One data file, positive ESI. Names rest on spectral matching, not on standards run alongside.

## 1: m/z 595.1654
1) 457.112(100) <C23H21O10+>
2) 379.080(75)
3) 409.090(69)
4) 325.070(63) <C18H13O6+>
5) 427.102(53) <C22H19O9+>
6) 439.102(51)
7) 449.107(48)
8) 421.092(45)
9) 337.070(43) <C19H13O6+>
10) 481.113(43) <C25H21O10+>
11) 355.081(34) <C19H15O7+>
12) 541.133(32) <C27H25O12+ (loss of 3 H2O)>
13) 523.122(29) <C27H23O11+ (loss of H8O4)>
14) 391.081(28)
15) 403.080(28)
16) 511.123(22) <C26H23O11+ (loss of CH8O4)>
17) 349.070(21)
18) 559.143(21) <C27H27O13+ (loss of 2 H2O)>
19) 475.123(20)
20) 307.059(20) <C18H11O5+>
21) 295.058(20)
22) 499.122(18) <C25H23O11+ (loss of C2H8O4)>
ID: [M+H]+ of Vicenin 2 (C27H30O15); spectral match. O=c1cc(-c2ccc(O)cc2)oc2c(C3OC(CO)C(O)C(O)C3O)c(O)c(C3OC(CO)C(O)C(O)C3O)c(O)c12. Class: Phenylpropanoids and polyketides / Flavonoids. tR 217 s.

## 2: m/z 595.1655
1) 457.112(100) <C23H21O10+>
2) 379.081(93)
3) 409.091(80)
4) 449.107(79)
5) 325.070(77) <C18H13O6+>
6) 427.102(60) <C22H19O9+>
7) 421.091(53)
8) 337.070(51) <C19H13O6+>
9) 439.101(50)
10) 355.081(42) <C19H15O7+>
11) 391.080(39)
12) 481.112(37) <C25H21O10+>
13) 403.081(37)
14) 523.122(32) <C27H23O11+ (loss of H8O4)>
15) 541.133(32) <C27H25O12+ (loss of 3 H2O)>
16) 431.098(31)
17) 329.065(27)
18) 349.071(27)
19) 307.060(26) <C18H11O5+>
20) 559.145(26) <C27H27O13+ (loss of 2 H2O)>
21) 475.123(23)
22) 499.124(22) <C25H23O11+ (loss of C2H8O4)>
ID: Level 2: Vicenin 2 | C27H30O15 | [M+H]+ | O=c1cc(-c2ccc(O)cc2)oc2c(C3OC(CO)C(O)C(O)C3O)c(O)c(C3OC(CO)C(O)C(O)C3O)c(O)c12. tR 217 s.

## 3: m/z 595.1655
1) 457.112(100) <C23H21O10+>
2) 449.107(98)
3) 379.081(83)
4) 409.091(73)
5) 427.101(62) <C22H19O9+>
6) 325.070(61) <C18H13O6+>
7) 439.102(50)
8) 337.070(42) <C19H13O6+>
9) 431.097(42)
10) 421.091(42)
11) 481.113(37) <C25H21O10+>
12) 355.081(36) <C19H15O7+>
13) 329.065(32)
14) 523.122(31) <C27H23O11+ (loss of H8O4)>
15) 391.081(30)
16) 541.132(29) <C27H25O12+ (loss of 3 H2O)>
17) 403.082(28)
18) 349.069(27)
19) 413.085(24)
20) 307.059(22) <C18H11O5+>
21) 499.123(22) <C25H23O11+ (loss of C2H8O4)>
22) 475.123(18)
ID: [M+H]+ of C27H30O15. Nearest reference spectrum Vicenin 2, O=c1cc(-c2ccc(O)cc2)oc2c(C3OC(CO)C(O)C(O)C3O)c(O)c(C3OC(CO)C(O)C(O)C3O)c(O)c12; the fit is partial, so an isomer is as likely. tR 218 s.

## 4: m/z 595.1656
1) 449.107(100) <C21H21O11+>
2) 457.112(59) <C23H21O10+>
3) 379.080(43)
4) 325.070(40) <C18H13O6+>
5) 409.091(38)
6) 427.102(35) <C22H19O9+>
7) 431.096(35) <C21H19O10+>
8) 329.065(30) <C17H13O7+>
9) 439.101(27)
10) 421.090(25)
11) 337.071(22) <C19H13O6+>
12) 355.081(20) <C19H15O7+>
13) 481.113(20) <C25H21O10+>
14) 391.080(18)
15) 523.124(17) <C27H23O11+ (loss of H8O4)>
16) 413.085(16) <C21H17O9+>
17) 559.142(15) <C27H27O13+ (loss of 2 H2O)>
18) 349.071(14)
19) 403.080(13)
20) 307.060(13) <C18H11O5+>
21) 295.060(13) <C17H11O5+>
22) 475.119(13)
ID: Composition C27H31O15+; not identified further. tR 219 s.

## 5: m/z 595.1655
1) 449.107(100) <C21H21O11+>
2) 457.112(41) <C23H21O10+>
3) 379.080(34)
4) 409.092(33)
5) 431.097(32) <C21H19O10+>
6) 325.070(29) <C18H13O6+>
7) 329.065(26) <C17H13O7+>
8) 427.102(23) <C22H19O9+>
9) 439.102(21)
10) 421.092(19)
11) 337.070(16) <C19H13O6+>
12) 355.082(16) <C19H15O7+>
13) 391.081(16)
14) 413.086(16) <C21H17O9+>
15) 481.111(15) <C25H21O10+>
16) 541.135(13) <C27H25O12+ (loss of 3 H2O)>
17) 595.162(12) <precursor>
18) 403.080(12)
19) 559.145(10) <C27H27O13+ (loss of 2 H2O)>
20) 523.122(10) <C27H23O11+ (loss of H8O4)>
21) 349.070(10)
22) 499.122(9) <C25H23O11+ (loss of C2H8O4)>
ID: Composition C27H31O15+; not identified further. tR 220 s.

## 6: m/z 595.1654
1) 449.107(100) <C21H21O11+>
2) 431.097(42) <C21H19O10+>
3) 329.065(36) <C17H13O7+>
4) 457.113(26) <C23H21O10+>
5) 413.087(26) <C21H17O9+>
6) 379.081(21)
7) 325.070(20) <C18H13O6+>
8) 409.091(20)
9) 427.101(18) <C22H19O9+>
10) 439.102(18)
11) 421.090(15)
12) 337.070(15) <C19H13O6+>
13) 383.075(13) <C20H15O8+>
14) 595.163(13) <precursor>
15) 481.113(11) <C25H21O10+>
16) 355.079(11)
17) 391.079(10)
18) 541.134(10) <C27H25O12+ (loss of 3 H2O)>
19) 523.123(9) <C27H23O11+ (loss of H8O4)>
20) 403.081(8)
21) 353.065(8) <C19H13O7+>
22) 299.054(8) <C16H11O6+>
ID: Composition C27H31O15+; not identified further. tR 220 s.

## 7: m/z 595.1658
1) 449.107(100) <C21H21O11+>
2) 431.096(32) <C21H19O10+>
3) 329.065(27) <C17H13O7+>
4) 413.086(19) <C21H17O9+>
5) 595.165(11) <precursor>
6) 379.080(8)
7) 457.113(8) <C23H21O10+>
8) 353.064(7) <C19H13O7+>
9) 325.070(6) <C18H13O6+>
10) 427.101(6) <C22H19O9+>
11) 383.075(6) <C20H15O8+>
12) 299.055(5) <C16H11O6+>
13) 395.076(5)
14) 409.090(5)
15) 439.100(5)
16) 311.055(4) <C17H11O6+>
17) 421.091(4)
18) 337.197(4)
ID: Composition C27H31O15+; not identified further. tR 222 s.

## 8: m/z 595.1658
1) 449.107(100) <C21H21O11+>
2) 431.097(37) <C21H19O10+>
3) 329.065(31) <C17H13O7+>
4) 413.087(21) <C21H17O9+>
5) 595.165(10) <precursor>
6) 383.076(9) <C20H15O8+>
7) 353.065(7) <C19H13O7+>
8) 299.053(6)
9) 395.077(5)
10) 457.111(5)
11) 325.071(4) <C18H13O6+>
12) 379.081(3)
13) 287.054(3)
14) 337.197(3)
15) 359.077(3)
16) 427.101(3)
ID: Composition C27H31O15+; not identified further. tR 222 s.

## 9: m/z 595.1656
1) 449.107(100) <C21H21O11+>
2) 431.097(38) <C21H19O10+>
3) 329.065(31) <C17H13O7+>
4) 413.086(22) <C21H17O9+>
5) 595.163(10) <precursor>
6) 383.074(9)
7) 395.075(6)
8) 353.065(6) <C19H13O7+>
9) 299.054(6) <C16H11O6+>
10) 287.055(4)
11) 311.054(3)
12) 359.075(3)
13) 457.112(3)
ID: Composition C27H31O15+; not identified further. tR 223 s.

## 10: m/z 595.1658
1) 449.107(100) <C21H21O11+>
2) 431.097(34) <C21H19O10+>
3) 329.065(27) <C17H13O7+>
4) 413.086(19) <C21H17O9+>
5) 595.165(11) <precursor>
6) 383.075(9) <C20H15O8+>
7) 353.065(8) <C19H13O7+>
8) 299.054(5) <C16H11O6+>
9) 395.075(5)
10) 311.055(4)
ID: Composition C27H31O15+; not identified further. tR 224 s.

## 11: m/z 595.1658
1) 449.107(100) <C21H21O11+>
2) 431.096(40) <C21H19O10+>
3) 329.065(34) <C17H13O7+>
4) 413.086(21) <C21H17O9+>
5) 595.165(11) <precursor>
6) 383.076(8) <C20H15O8+>
7) 353.065(6) <C19H13O7+>
8) 299.054(6) <C16H11O6+>
9) 395.075(5)
10) 311.053(4)
11) 457.114(4)
12) 359.075(3)
13) 287.054(3)
14) 325.071(3)
ID: Composition C27H31O15+; not identified further. tR 224 s.

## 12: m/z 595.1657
1) 449.107(100) <C21H21O11+>
2) 431.097(40) <C21H19O10+>
3) 329.065(31) <C17H13O7+>
4) 413.086(20) <C21H17O9+>
5) 595.165(11) <precursor>
6) 383.076(9) <C20H15O8+>
7) 353.065(7) <C19H13O7+>
8) 457.113(7) <C23H21O10+>
9) 395.076(6)
10) 299.055(5) <C16H11O6+>
11) 325.071(4) <C18H13O6+>
12) 379.080(4)
13) 409.091(4)
14) 427.101(4)
15) 287.055(3)
16) 439.102(3)
17) 311.054(3)
ID: Composition C27H31O15+; not identified further. tR 225 s.

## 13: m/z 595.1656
1) 449.107(100) <C21H21O11+>
2) 431.097(38) <C21H19O10+>
3) 329.065(29) <C17H13O7+>
4) 413.086(20) <C21H17O9+>
5) 595.164(12) <precursor>
6) 383.076(8) <C20H15O8+>
7) 299.054(6) <C16H11O6+>
8) 353.065(6) <C19H13O7+>
9) 395.076(6)
10) 457.112(4)
11) 379.080(3)
12) 359.076(3)
13) 325.070(3)
14) 409.090(3)
15) 287.055(3)
ID: Composition C27H31O15+; not identified further. tR 226 s.

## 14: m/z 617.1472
1) 617.147(100) <precursor>
2) 471.089(26) <C21H20NaO11+>
3) 599.136(15) <C27H28NaO14+ (loss of H2O)>
4) 337.190(10)
5) 337.226(8)
6) 497.102(7)
7) 509.108(6)
8) 581.125(6)
9) 432.818(5)
10) 161.119(5)
11) 194.109(4) <C15H14+•>
12) 329.313(4)
13) 276.075(4) <C16H13NaO3+•>
ID: Ion C27H30NaO15+, likely [M+Na]+ of C27H30O15; structure open. Likely class: Flavonoids. tR 226 s.

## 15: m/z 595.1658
1) 449.107(100) <C21H21O11+>
2) 431.097(37) <C21H19O10+>
3) 329.065(30) <C17H13O7+>
4) 413.086(19) <C21H17O9+>
5) 595.165(11) <precursor>
6) 457.113(8) <C23H21O10+>
7) 383.075(8) <C20H15O8+>
8) 353.065(7) <C19H13O7+>
9) 379.080(6)
10) 325.070(6) <C18H13O6+>
11) 395.075(5)
12) 427.102(5) <C22H19O9+>
13) 299.055(5) <C16H11O6+>
14) 409.092(5)
15) 439.103(4)
16) 421.091(4)
17) 287.055(4)
18) 337.069(3)
19) 311.055(3)
ID: Composition C27H31O15+; not identified further. tR 226 s.

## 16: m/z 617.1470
1) 617.147(100) <precursor>
2) 599.137(27) <C27H28NaO14+ (loss of H2O)>
3) 471.088(22) <C21H20NaO11+>
4) 497.104(13) <C23H22NaO11+>
5) 337.194(9)
6) 581.131(8)
7) 337.231(7)
8) 479.094(7) <C23H20NaO10+>
9) 509.107(6)
10) 527.116(5) <C24H24NaO12+ (loss of C3H6O3)>
11) 351.046(5) <C17H12NaO7+>
12) 161.848(3)
13) 112.964(3)
ID: Ion C27H30NaO15+, likely [M+Na]+ of C27H30O15; structure open. Likely class: Flavonoids. tR 227 s.

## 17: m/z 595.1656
1) 457.113(100) <C23H21O10+>
2) 449.107(92)
3) 379.080(78)
4) 325.070(67) <C18H13O6+>
5) 409.091(65)
6) 427.102(58) <C22H19O9+>
7) 439.102(47)
8) 421.091(44)
9) 355.081(41) <C19H15O7+>
10) 337.070(40) <C19H13O6+>
11) 431.097(35)
12) 481.112(34) <C25H21O10+>
13) 523.122(30) <C27H23O11+ (loss of H8O4)>
14) 403.080(29)
15) 541.133(28) <C27H25O12+ (loss of 3 H2O)>
16) 391.080(27)
17) 329.065(27)
18) 349.070(23)
19) 559.143(22) <C27H27O13+ (loss of 2 H2O)>
20) 511.122(22) <C26H23O11+ (loss of CH8O4)>
21) 307.060(21) <C18H11O5+>
22) 475.121(20)
ID: Putatively Vicenin 2 (C27H30O15, [M+H]+): O=c1cc(-c2ccc(O)cc2)oc2c(C3OC(CO)C(O)C(O)C3O)c(O)c(C3OC(CO)C(O)C(O)C3O)c(O)c12. Compound class: Phenylpropanoids and polyketides > Flavonoids. tR 228 s.

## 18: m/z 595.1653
1) 449.107(100) <C21H21O11+>
2) 457.112(83) <C23H21O10+>
3) 379.081(71)
4) 325.070(63) <C18H13O6+>
5) 409.091(61)
6) 427.102(57) <C22H19O9+>
7) 439.101(41)
8) 481.112(35) <C25H21O10+>
9) 337.070(34) <C19H13O6+>
10) 431.097(33) <C21H19O10+>
11) 421.091(33)
12) 355.081(33) <C19H15O7+>
13) 391.080(29)
14) 523.123(28) <C27H23O11+ (loss of H8O4)>
15) 541.134(26) <C27H25O12+ (loss of 3 H2O)>
16) 329.065(25) <C17H13O7+>
17) 403.081(24)
18) 349.070(21)
19) 307.060(21) <C18H11O5+>
20) 559.142(20) <C27H27O13+ (loss of 2 H2O)>
21) 511.122(17) <C26H23O11+ (loss of CH8O4)>
22) 499.121(17)
ID: Composition C27H31O15+; not identified further. tR 229 s.

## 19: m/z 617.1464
1) 617.146(100) <precursor>
2) 599.137(24) <C27H28NaO14+ (loss of H2O)>
3) 471.091(21) <C21H20NaO11+>
4) 581.126(10)
5) 509.106(8)
6) 497.104(8) <C23H22NaO11+>
7) 527.115(6) <C24H24NaO12+ (loss of C3H6O3)>
8) 479.092(5)
9) 337.231(3)
10) 563.111(3)
11) 143.032(3) <C4H8NaO4+>
12) 337.195(3)
13) 491.094(2)
14) 367.858(2)
15) 452.876(2)
16) 381.059(2)
17) 90.056(2)
18) 337.265(2)
19) 383.076(2)
20) 267.874(2)
ID: Ion C27H30NaO15+, likely [M+Na]+ of C27H30O15; structure open. Likely class: Flavonoids. tR 230 s.
Candidates for C27H30O15 [M+Na]+, with the chance of each: CC1OC(Oc2cc(-c3cc(=O)c4c(O)c(C5OC(CO)C(O)C(O)C5O)c(O)cc4o3)ccc2O)C(O)C(O)C1O (in silico) 16% | none of these 84%

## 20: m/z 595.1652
1) 449.107(100) <C21H21O11+>
2) 431.097(34) <C21H19O10+>
3) 329.065(29) <C17H13O7+>
4) 413.086(20) <C21H17O9+>
5) 595.165(13) <precursor>
6) 383.075(7) <C20H15O8+>
7) 353.065(6) <C19H13O7+>
8) 299.054(6) <C16H11O6+>
9) 395.076(4)
10) 457.113(4)
11) 311.054(3)
12) 287.055(3)
ID: Composition C27H31O15+; not identified further. tR 230 s.

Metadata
Sample origin: Piper nigrum
Instrument: Orbitrap Fusion
Setting: botanical garden, adult live plants
Material: stem
Project: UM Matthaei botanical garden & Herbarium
